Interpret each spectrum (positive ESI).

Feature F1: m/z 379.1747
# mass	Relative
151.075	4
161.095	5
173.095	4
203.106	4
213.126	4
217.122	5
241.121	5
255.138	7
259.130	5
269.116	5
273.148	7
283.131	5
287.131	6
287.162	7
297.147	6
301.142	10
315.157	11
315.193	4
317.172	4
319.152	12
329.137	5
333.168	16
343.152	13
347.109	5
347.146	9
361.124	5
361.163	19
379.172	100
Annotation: Likely formula C20H26O7 ([M+H]+, ion C20H27O7+). Confidence 0.91. It comes off at 365 s.
Assigned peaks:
- 151.075: C9H11O2+
- 161.095: C11H13O+
- 173.095: C12H13O+
- 203.106: C13H15O2+
- 213.126: C15H17O+
- 217.122: C14H17O2+
- 241.121: C16H17O2+
- 269.116: C17H17O3+
- 273.148: C17H21O3+
- 283.131: C18H19O3+ (C2H8O4 lost)
- 287.162: C18H23O3+ (C2H4O4 lost)
- 297.147: C19H21O3+ (CH6O4 lost)
- 301.142: C18H21O4+ (C2H6O3 lost)
- 315.157: C19H23O4+ (CH2O2 + H2O lost)
- 319.152: C18H23O5+ (C2H4O2 lost)
- 329.137: C19H21O5+ (CH6O2 lost)
- 333.168: C19H25O5+ (CH2O2 lost)
- 343.152: C20H23O5+ (2 H2O lost)
- 361.163: C20H25O6+ (H2O lost)
- 379.172: C20H27O7+ (precursor)

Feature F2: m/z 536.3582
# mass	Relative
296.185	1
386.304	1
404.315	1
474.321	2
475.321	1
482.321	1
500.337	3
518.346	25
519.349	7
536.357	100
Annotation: Tentative composition C30H50NO7+. Confidence 0.83. It comes off at 346 s.
Assigned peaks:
- 404.315: C25H42NO3+
- 474.321: C28H44NO5+ (C2H6O2 lost)
- 500.337: C30H46NO5+ (2 H2O lost)
- 518.346: C30H48NO6+ (H2O lost)
- 536.357: C30H50NO7+ (precursor)

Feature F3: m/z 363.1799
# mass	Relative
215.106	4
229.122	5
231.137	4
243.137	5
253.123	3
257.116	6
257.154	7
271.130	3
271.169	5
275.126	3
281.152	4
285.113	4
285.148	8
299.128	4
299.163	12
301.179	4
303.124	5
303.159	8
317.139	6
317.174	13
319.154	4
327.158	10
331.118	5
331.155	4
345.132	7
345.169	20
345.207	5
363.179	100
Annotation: Likely formula C20H26O6 ([M+H]+, ion C20H27O6+). Confidence 0.96. It comes off at 359 s.
Assigned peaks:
- 215.106: C14H15O2+
- 229.122: C15H17O2+
- 231.137: C15H19O2+
- 243.137: C16H19O2+
- 257.116: C16H17O3+
- 271.169: C18H23O2+ (C2H4O4 lost)
- 275.126: C16H19O4+ (C4H8O2 lost)
- 281.152: C19H21O2+ (CH6O4 lost)
- 285.148: C18H21O3+ (C2H6O3 lost)
- 299.163: C19H23O3+ (CH2O2 + H2O lost)
- 301.179: C19H25O3+ (CH2O3 lost)
- 317.174: C19H25O4+ (CH2O2 lost)
- 319.154: C18H23O5+ (C2H4O lost)
- 327.158: C20H23O4+ (2 H2O lost)
- 345.169: C20H25O5+ (H2O lost)
- 363.179: C20H27O6+ (precursor)

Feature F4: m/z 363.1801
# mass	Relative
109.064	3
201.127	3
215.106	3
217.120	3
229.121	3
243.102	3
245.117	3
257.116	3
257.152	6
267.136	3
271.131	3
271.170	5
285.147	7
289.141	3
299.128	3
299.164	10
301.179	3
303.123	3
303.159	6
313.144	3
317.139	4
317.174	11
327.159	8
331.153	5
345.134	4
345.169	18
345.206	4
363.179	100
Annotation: Likely formula C20H26O6 ([M+H]+, ion C20H27O6+). Confidence 0.96. It comes off at 382 s.
Assigned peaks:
- 109.064: C7H9O+
- 201.127: C14H17O+
- 215.106: C14H15O2+
- 229.121: C15H17O2+
- 245.117: C15H17O3+
- 257.116: C16H17O3+
- 257.152: C17H21O2+
- 267.136: C18H19O2+ (C2H8O4 lost)
- 271.131: C17H19O3+ (C3H8O3 lost)
- 285.147: C18H21O3+ (C2H6O3 lost)
- 299.164: C19H23O3+ (CH2O2 + H2O lost)
- 301.179: C19H25O3+ (CH2O3 lost)
- 317.174: C19H25O4+ (CH2O2 lost)
- 331.153: C19H23O5+ (CH4O lost)
- 345.169: C20H25O5+ (H2O lost)
- 363.179: C20H27O6+ (precursor)

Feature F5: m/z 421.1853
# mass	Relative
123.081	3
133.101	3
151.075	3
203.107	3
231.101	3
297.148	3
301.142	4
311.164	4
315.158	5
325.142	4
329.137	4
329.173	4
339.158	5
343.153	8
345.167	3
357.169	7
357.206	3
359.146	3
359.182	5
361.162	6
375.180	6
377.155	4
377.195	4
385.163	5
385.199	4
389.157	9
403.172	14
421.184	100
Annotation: Likely formula C22H28O8 ([M+H]+, ion C22H29O8+). Confidence 0.84. It comes off at 354 s.
Assigned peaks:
- 123.081: C8H11O+
- 133.101: C10H13+
- 151.075: C9H11O2+
- 203.107: C13H15O2+
- 231.101: C14H15O3+
- 297.148: C19H21O3+
- 301.142: C18H21O4+
- 311.164: C20H23O3+
- 315.158: C19H23O4+
- 325.142: C20H21O4+ (C2H8O4 lost)
- 329.137: C19H21O5+ (C3H8O3 lost)
- 329.173: C20H25O4+ (C2H4O4 lost)
- 339.158: C21H23O4+ (CH6O4 lost)
- 343.153: C20H23O5+ (C2H6O3 lost)
- 357.169: C21H25O5+ (CH2O2 + H2O lost)
- 361.162: C20H25O6+ (C2H4O2 lost)
- 375.180: C21H27O6+ (CH2O2 lost)
- 377.195: C21H29O6+ (CO2 lost)
- 385.163: C22H25O6+ (2 H2O lost)
- 389.157: C21H25O7+ (CH4O lost)
- 403.172: C22H27O7+ (H2O lost)
- 421.184: C22H29O8+ (precursor)

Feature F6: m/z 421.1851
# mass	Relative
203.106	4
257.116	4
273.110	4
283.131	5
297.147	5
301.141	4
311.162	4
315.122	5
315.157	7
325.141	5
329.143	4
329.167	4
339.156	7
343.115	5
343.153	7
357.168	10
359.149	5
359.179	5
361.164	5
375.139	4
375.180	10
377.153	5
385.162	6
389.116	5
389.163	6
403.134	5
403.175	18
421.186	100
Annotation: Likely formula C22H28O8 ([M+H]+, ion C22H29O8+). Confidence 0.91. It comes off at 322 s.
Assigned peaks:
- 203.106: C13H15O2+
- 257.116: C16H17O3+
- 273.110: C16H17O4+
- 283.131: C18H19O3+
- 297.147: C19H21O3+
- 311.162: C20H23O3+
- 315.122: C18H19O5+
- 315.157: C19H23O4+
- 325.141: C20H21O4+ (C2H8O4 lost)
- 343.115: C19H19O6+ (C3H10O2 lost)
- 343.153: C20H23O5+ (C2H6O3 lost)
- 357.168: C21H25O5+ (CH2O2 + H2O lost)
- 361.164: C20H25O6+ (C2H4O2 lost)
- 385.162: C22H25O6+ (2 H2O lost)
- 403.175: C22H27O7+ (H2O lost)
- 421.186: C22H29O8+ (precursor)

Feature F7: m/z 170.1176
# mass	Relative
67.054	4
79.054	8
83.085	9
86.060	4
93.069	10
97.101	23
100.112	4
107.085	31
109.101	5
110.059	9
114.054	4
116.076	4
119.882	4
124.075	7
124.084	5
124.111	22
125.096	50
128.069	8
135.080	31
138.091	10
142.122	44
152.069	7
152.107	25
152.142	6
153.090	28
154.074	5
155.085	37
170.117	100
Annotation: Ion formula C9H16NO2+; adduct and structure open. Possibly formed in the source. Confidence 1.00. It comes off at 294 s.
Assigned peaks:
- 67.054: C5H7+
- 79.054: C6H7+ (C3H9NO2 lost)
- 83.085: C6H11+ (C3H5NO2 lost)
- 86.060: C4H8NO+ (C5H8O lost)
- 93.069: C7H9+ (C2H7NO2 lost)
- 97.101: C7H13+ (C2H3NO2 lost)
- 100.112: C6H14N+ (C3H2O2 lost)
- 107.085: C8H11+ (CH5NO2 lost)
- 109.101: C8H13+ (CH3NO2 lost)
- 110.059: C6H8NO+ (C3H8O lost)
- 114.054: C5H8NO2+ (C4H8 lost)
- 124.075: C7H10NO+ (C2H6O lost)
- 124.111: C8H14N+ (CH2O2 lost)
- 125.096: C8H13O+ (CH3NO lost)
- 128.069: C6H10NO2+ (C3H6 lost)
- 135.080: C9H11O+ (H2O + NH3 lost)
- 138.091: C8H12NO+ (CH4O lost)
- 142.122: C8H16NO+ (CO lost)
- 152.107: C9H14NO+ (H2O lost)
- 153.090: C9H13O2+ (NH3 lost)
- 170.117: C9H16NO2+ (precursor)

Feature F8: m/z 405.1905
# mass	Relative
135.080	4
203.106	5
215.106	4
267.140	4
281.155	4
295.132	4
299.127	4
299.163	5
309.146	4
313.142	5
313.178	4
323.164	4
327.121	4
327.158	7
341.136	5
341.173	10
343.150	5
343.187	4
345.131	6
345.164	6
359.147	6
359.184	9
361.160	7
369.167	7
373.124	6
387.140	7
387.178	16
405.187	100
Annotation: Likely formula C22H28O7 ([M+H]+, ion C22H29O7+). Class: Prenol lipids. Confidence 0.95. It comes off at 352 s.
Assigned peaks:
- 135.080: C9H11O+
- 203.106: C13H15O2+
- 215.106: C14H15O2+
- 295.132: C19H19O3+
- 299.127: C18H19O4+
- 299.163: C19H23O3+
- 309.146: C20H21O3+ (C2H8O4 lost)
- 313.142: C19H21O4+ (C3H8O3 lost)
- 313.178: C20H25O3+ (C2H4O4 lost)
- 323.164: C21H23O3+ (CH6O4 lost)
- 327.121: C19H19O5+ (C3H10O2 lost)
- 327.158: C20H23O4+ (C2H6O3 lost)
- 341.136: C20H21O5+ (C2H8O2 lost)
- 341.173: C21H25O4+ (CH2O2 + H2O lost)
- 345.131: C19H21O6+ (C3H8O lost)
- 359.147: C20H23O6+ (C2H6O lost)
- 359.184: C21H27O5+ (CH2O2 lost)
- 369.167: C22H25O5+ (2 H2O lost)
- 387.178: C22H27O6+ (H2O lost)
- 405.187: C22H29O7+ (precursor)

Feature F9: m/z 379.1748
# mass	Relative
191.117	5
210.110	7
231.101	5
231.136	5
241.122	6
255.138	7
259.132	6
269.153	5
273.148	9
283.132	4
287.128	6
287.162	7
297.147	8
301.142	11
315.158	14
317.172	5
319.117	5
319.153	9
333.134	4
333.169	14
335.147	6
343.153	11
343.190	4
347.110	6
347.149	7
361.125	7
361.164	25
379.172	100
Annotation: Likely formula C20H26O7 ([M+H]+, ion C20H27O7+). Confidence 0.95. It comes off at 337 s.
Assigned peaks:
- 231.101: C14H15O3+
- 231.136: C15H19O2+
- 241.122: C16H17O2+
- 255.138: C17H19O2+
- 259.132: C16H19O3+
- 269.153: C18H21O2+
- 273.148: C17H21O3+
- 283.132: C18H19O3+ (C2H8O4 lost)
- 287.162: C18H23O3+ (C2H4O4 lost)
- 297.147: C19H21O3+ (CH6O4 lost)
- 301.142: C18H21O4+ (C2H6O3 lost)
- 315.158: C19H23O4+ (CH2O2 + H2O lost)
- 319.117: C17H19O6+ (C3H8O lost)
- 319.153: C18H23O5+ (C2H4O2 lost)
- 333.169: C19H25O5+ (CH2O2 lost)
- 335.147: C18H23O6+ (C2H4O lost)
- 343.153: C20H23O5+ (2 H2O lost)
- 347.149: C19H23O6+ (CH4O lost)
- 361.164: C20H25O6+ (H2O lost)
- 379.172: C20H27O7+ (precursor)

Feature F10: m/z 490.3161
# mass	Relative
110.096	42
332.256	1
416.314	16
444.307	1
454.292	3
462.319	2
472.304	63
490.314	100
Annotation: Ion formula C28H44NO6+; adduct and structure open. Confidence 1.00. It comes off at 369 s.
Candidates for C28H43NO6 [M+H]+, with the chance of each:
- Borrelidin, CC1CC(C)CC(C)C(O)C(C#N)=CC=CCC(C2CCCC2C(=O)O)OC(=O)CC(O)C(C)C1 0.14
- none of these 0.86
Assigned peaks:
- 110.096: C7H12N+
- 416.314: C26H42NO3+ (C2H2O3 lost)
- 454.292: C28H40NO4+ (2 H2O lost)
- 472.304: C28H42NO5+ (H2O lost)
- 490.314: C28H44NO6+ (precursor)

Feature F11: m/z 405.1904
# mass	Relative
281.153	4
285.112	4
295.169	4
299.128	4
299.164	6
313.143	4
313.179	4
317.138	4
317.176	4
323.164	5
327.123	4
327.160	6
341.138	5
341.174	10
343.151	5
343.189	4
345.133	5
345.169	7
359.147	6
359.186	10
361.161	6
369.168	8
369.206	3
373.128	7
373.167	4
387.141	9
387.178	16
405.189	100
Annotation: Likely formula C22H28O7 ([M+H]+, ion C22H29O7+). Class: Prenol lipids. Confidence 0.94. It comes off at 349 s.
Assigned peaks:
- 281.153: C19H21O2+
- 285.112: C17H17O4+
- 295.169: C20H23O2+
- 299.164: C19H23O3+
- 313.143: C19H21O4+ (C3H8O3 lost)
- 313.179: C20H25O3+ (C2H4O4 lost)
- 317.138: C18H21O5+ (C4H8O2 lost)
- 323.164: C21H23O3+ (CH6O4 lost)
- 341.174: C21H25O4+ (CH2O2 + H2O lost)
- 343.189: C21H27O4+ (CH2O3 lost)
- 345.169: C20H25O5+ (C2H4O2 lost)
- 359.147: C20H23O6+ (C2H6O lost)
- 369.168: C22H25O5+ (2 H2O lost)
- 387.178: C22H27O6+ (H2O lost)
- 405.189: C22H29O7+ (precursor)

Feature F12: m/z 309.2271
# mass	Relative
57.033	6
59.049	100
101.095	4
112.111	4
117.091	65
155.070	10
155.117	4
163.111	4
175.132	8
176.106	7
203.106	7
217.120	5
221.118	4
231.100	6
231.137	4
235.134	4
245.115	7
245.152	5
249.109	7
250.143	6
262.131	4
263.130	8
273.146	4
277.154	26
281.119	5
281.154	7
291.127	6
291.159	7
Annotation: Likely formula C15H32O6 ([M+H]+, ion C15H33O6+). Class: Organooxygen compounds. Confidence 0.98. It comes off at 299 s.
Candidates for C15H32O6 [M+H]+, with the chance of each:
- PPG (5), CC(O)COC(C)COC(C)COC(C)COC(C)CO 0.29
- none of these 0.71
Assigned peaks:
- 57.033: C3H5O+
- 59.049: C3H7O+
- 101.095: C6H13O+
- 117.091: C6H13O2+
- 155.070: C8H11O3+
- 175.132: C9H19O3+

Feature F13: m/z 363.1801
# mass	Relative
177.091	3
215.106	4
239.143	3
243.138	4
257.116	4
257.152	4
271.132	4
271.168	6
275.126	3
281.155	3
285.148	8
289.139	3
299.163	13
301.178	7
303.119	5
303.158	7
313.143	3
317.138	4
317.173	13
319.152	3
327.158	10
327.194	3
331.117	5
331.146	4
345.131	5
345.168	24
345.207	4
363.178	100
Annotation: Likely formula C20H26O6 ([M+H]+, ion C20H27O6+). Confidence 0.94. It comes off at 371 s.
Assigned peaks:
- 177.091: C11H13O2+
- 215.106: C14H15O2+
- 243.138: C16H19O2+
- 257.116: C16H17O3+
- 257.152: C17H21O2+
- 271.132: C17H19O3+ (C3H8O3 lost)
- 271.168: C18H23O2+ (C2H4O4 lost)
- 275.126: C16H19O4+ (C4H8O2 lost)
- 285.148: C18H21O3+ (C2H6O3 lost)
- 299.163: C19H23O3+ (CH2O2 + H2O lost)
- 301.178: C19H25O3+ (CH2O3 lost)
- 303.158: C18H23O4+ (C2H4O2 lost)
- 313.143: C19H21O4+ (CH6O2 lost)
- 317.138: C18H21O5+ (C2H6O lost)
- 317.173: C19H25O4+ (CH2O2 lost)
- 319.152: C18H23O5+ (C2H4O lost)
- 327.158: C20H23O4+ (2 H2O lost)
- 345.168: C20H25O5+ (H2O lost)
- 363.178: C20H27O6+ (precursor)

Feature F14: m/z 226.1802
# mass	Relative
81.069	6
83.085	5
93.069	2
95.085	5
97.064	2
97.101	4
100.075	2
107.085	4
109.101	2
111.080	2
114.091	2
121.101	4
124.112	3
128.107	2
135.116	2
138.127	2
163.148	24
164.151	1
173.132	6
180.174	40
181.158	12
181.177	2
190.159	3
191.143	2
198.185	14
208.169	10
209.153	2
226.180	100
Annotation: Ion formula C13H24NO2+; adduct and structure open. Confidence 1.00. It comes off at 383 s.
Assigned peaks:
- 81.069: C6H9+
- 83.085: C6H11+
- 95.085: C7H11+
- 97.064: C6H9O+
- 97.101: C7H13+
- 100.075: C5H10NO+
- 107.085: C8H11+
- 109.101: C8H13+
- 111.080: C7H11O+
- 114.091: C6H12NO+
- 121.101: C9H13+
- 124.112: C8H14N+
- 128.107: C7H14NO+ (C6H10O lost)
- 138.127: C9H16N+ (C4H8O2 lost)
- 163.148: C12H19+ (CH5NO2 lost)
- 173.132: C13H17+ (2 H2O + NH3 lost)
- 180.174: C12H22N+ (CH2O2 lost)
- 181.158: C12H21O+ (CH3NO lost)
- 190.159: C13H20N+ (2 H2O lost)
- 191.143: C13H19O+ (H2O + NH3 lost)
- 198.185: C12H24NO+ (CO lost)
- 208.169: C13H22NO+ (H2O lost)
- 209.153: C13H21O2+ (NH3 lost)
- 226.180: C13H24NO2+ (precursor)

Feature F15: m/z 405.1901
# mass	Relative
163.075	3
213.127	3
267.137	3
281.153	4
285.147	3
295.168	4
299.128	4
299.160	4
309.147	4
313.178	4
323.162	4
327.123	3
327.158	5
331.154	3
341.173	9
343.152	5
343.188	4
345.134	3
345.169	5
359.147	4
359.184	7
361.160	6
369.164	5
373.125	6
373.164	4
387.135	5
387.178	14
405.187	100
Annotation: Likely formula C22H28O7 ([M+H]+, ion C22H29O7+). Class: Prenol lipids. Confidence 0.95. It comes off at 365 s.
Assigned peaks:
- 163.075: C10H11O2+
- 213.127: C15H17O+
- 267.137: C18H19O2+
- 281.153: C19H21O2+
- 285.147: C18H21O3+
- 295.168: C20H23O2+
- 309.147: C20H21O3+ (C2H8O4 lost)
- 313.178: C20H25O3+ (C2H4O4 lost)
- 327.158: C20H23O4+ (C2H6O3 lost)
- 341.173: C21H25O4+ (CH2O2 + H2O lost)
- 343.152: C20H23O5+ (C2H6O2 lost)
- 343.188: C21H27O4+ (CH2O3 lost)
- 345.169: C20H25O5+ (C2H4O2 lost)
- 359.147: C20H23O6+ (C2H6O lost)
- 359.184: C21H27O5+ (CH2O2 lost)
- 373.164: C21H25O6+ (CH4O lost)
- 387.178: C22H27O6+ (H2O lost)
- 405.187: C22H29O7+ (precursor)

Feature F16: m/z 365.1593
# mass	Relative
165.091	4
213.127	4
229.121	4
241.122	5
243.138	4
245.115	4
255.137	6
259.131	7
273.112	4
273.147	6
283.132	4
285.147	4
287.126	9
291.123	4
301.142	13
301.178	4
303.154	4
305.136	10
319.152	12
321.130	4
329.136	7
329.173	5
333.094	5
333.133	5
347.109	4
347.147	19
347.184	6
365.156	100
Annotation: Likely formula C19H24O7 ([M+H]+, ion C19H25O7+). Confidence 0.96. It comes off at 314 s.
Assigned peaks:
- 165.091: C10H13O2+
- 213.127: C15H17O+
- 229.121: C15H17O2+
- 241.122: C16H17O2+
- 243.138: C16H19O2+
- 255.137: C17H19O2+
- 259.131: C16H19O3+
- 273.147: C17H21O3+ (C2H4O4 lost)
- 283.132: C18H19O3+ (CH6O4 lost)
- 285.147: C18H21O3+ (CH4O4 lost)
- 287.126: C17H19O4+ (C2H6O3 lost)
- 301.142: C18H21O4+ (CH2O2 + H2O lost)
- 305.136: C17H21O5+ (C2H4O2 lost)
- 319.152: C18H23O5+ (CH2O2 lost)
- 329.136: C19H21O5+ (2 H2O lost)
- 333.133: C18H21O6+ (CH4O lost)
- 347.147: C19H23O6+ (H2O lost)
- 365.156: C19H25O7+ (precursor)

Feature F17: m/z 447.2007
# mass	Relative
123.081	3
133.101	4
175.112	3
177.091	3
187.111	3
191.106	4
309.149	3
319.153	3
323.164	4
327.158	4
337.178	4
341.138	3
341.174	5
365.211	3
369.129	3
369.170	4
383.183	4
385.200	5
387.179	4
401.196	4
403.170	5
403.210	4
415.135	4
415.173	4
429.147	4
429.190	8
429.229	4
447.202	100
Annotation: Ion formula C24H31O8+; adduct and structure open. Confidence 0.97. It comes off at 377 s.
Assigned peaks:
- 123.081: C8H11O+
- 133.101: C10H13+
- 175.112: C12H15O+
- 177.091: C11H13O2+
- 187.111: C13H15O+
- 191.106: C12H15O2+
- 319.153: C18H23O5+
- 323.164: C21H23O3+
- 327.158: C20H23O4+
- 337.178: C22H25O3+
- 341.138: C20H21O5+
- 341.174: C21H25O4+
- 383.183: C23H27O5+ (CH2O2 + H2O lost)
- 385.200: C23H29O5+ (CH2O3 lost)
- 387.179: C22H27O6+ (C2H4O2 lost)
- 403.210: C23H31O6+ (CO2 lost)
- 415.173: C23H27O7+ (CH4O lost)
- 429.190: C24H29O7+ (H2O lost)
- 447.202: C24H31O8+ (precursor)

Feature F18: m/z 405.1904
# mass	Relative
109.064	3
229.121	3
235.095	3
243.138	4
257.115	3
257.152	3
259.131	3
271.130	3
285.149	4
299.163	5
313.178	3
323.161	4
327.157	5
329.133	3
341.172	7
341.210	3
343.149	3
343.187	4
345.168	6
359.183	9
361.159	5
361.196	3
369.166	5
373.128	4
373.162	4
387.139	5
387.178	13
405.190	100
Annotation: Likely formula C22H28O7 ([M+H]+, ion C22H29O7+). Class: Prenol lipids. Confidence 0.93. It comes off at 377 s.
Assigned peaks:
- 109.064: C7H9O+
- 229.121: C15H17O2+
- 235.095: C13H15O4+
- 243.138: C16H19O2+
- 257.152: C17H21O2+
- 259.131: C16H19O3+
- 299.163: C19H23O3+
- 313.178: C20H25O3+ (C2H4O4 lost)
- 327.157: C20H23O4+ (C2H6O3 lost)
- 341.172: C21H25O4+ (CH2O2 + H2O lost)
- 345.168: C20H25O5+ (C2H4O2 lost)
- 359.183: C21H27O5+ (CH2O2 lost)
- 373.162: C21H25O6+ (CH4O lost)
- 387.178: C22H27O6+ (H2O lost)
- 405.190: C22H29O7+ (precursor)

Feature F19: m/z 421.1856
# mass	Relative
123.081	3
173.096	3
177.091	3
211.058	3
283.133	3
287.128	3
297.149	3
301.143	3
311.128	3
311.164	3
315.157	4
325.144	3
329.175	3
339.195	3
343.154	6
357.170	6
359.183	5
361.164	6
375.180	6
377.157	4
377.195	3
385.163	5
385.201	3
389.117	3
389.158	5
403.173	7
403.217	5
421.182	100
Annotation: Ion formula C22H29O8+; adduct and structure open. Class: Prenol lipids. Confidence 0.99. It comes off at 367 s.
Assigned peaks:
- 123.081: C8H11O+
- 173.096: C12H13O+
- 177.091: C11H13O2+
- 283.133: C18H19O3+
- 301.143: C18H21O4+
- 315.157: C19H23O4+
- 343.154: C20H23O5+ (C2H6O3 lost)
- 359.183: C21H27O5+ (CH2O3 lost)
- 361.164: C20H25O6+ (C2H4O2 lost)
- 375.180: C21H27O6+ (CH2O2 lost)
- 377.157: C20H25O7+ (C2H4O lost)
- 377.195: C21H29O6+ (CO2 lost)
- 385.163: C22H25O6+ (2 H2O lost)
- 389.158: C21H25O7+ (CH4O lost)
- 403.173: C22H27O7+ (H2O lost)
- 421.182: C22H29O8+ (precursor)

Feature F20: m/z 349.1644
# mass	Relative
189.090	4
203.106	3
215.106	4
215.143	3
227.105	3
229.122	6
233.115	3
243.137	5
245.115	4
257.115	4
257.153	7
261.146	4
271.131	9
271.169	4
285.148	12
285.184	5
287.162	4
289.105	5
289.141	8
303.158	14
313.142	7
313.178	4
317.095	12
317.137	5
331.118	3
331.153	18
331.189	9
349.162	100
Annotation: Likely formula C19H24O6 ([M+H]+, ion C19H25O6+). Confidence 0.93. It comes off at 352 s.
Assigned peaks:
- 189.090: C12H13O2+
- 203.106: C13H15O2+
- 215.106: C14H15O2+
- 215.143: C15H19O+
- 227.105: C15H15O2+
- 229.122: C15H17O2+
- 243.137: C16H19O2+
- 245.115: C15H17O3+
- 257.115: C16H17O3+ (C3H8O3 lost)
- 257.153: C17H21O2+ (C2H4O4 lost)
- 271.131: C17H19O3+ (C2H6O3 lost)
- 271.169: C18H23O2+ (CH2O4 lost)
- 285.148: C18H21O3+ (CH2O2 + H2O lost)
- 289.105: C16H17O5+ (C3H8O lost)
- 303.158: C18H23O4+ (CH2O2 lost)
- 313.142: C19H21O4+ (2 H2O lost)
- 317.137: C18H21O5+ (CH4O lost)
- 331.153: C19H23O5+ (H2O lost)
- 349.162: C19H25O6+ (precursor)

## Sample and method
Source given for the study: environmental samples
Mass spectrometer: LTQ Orbitrap Elite
Material: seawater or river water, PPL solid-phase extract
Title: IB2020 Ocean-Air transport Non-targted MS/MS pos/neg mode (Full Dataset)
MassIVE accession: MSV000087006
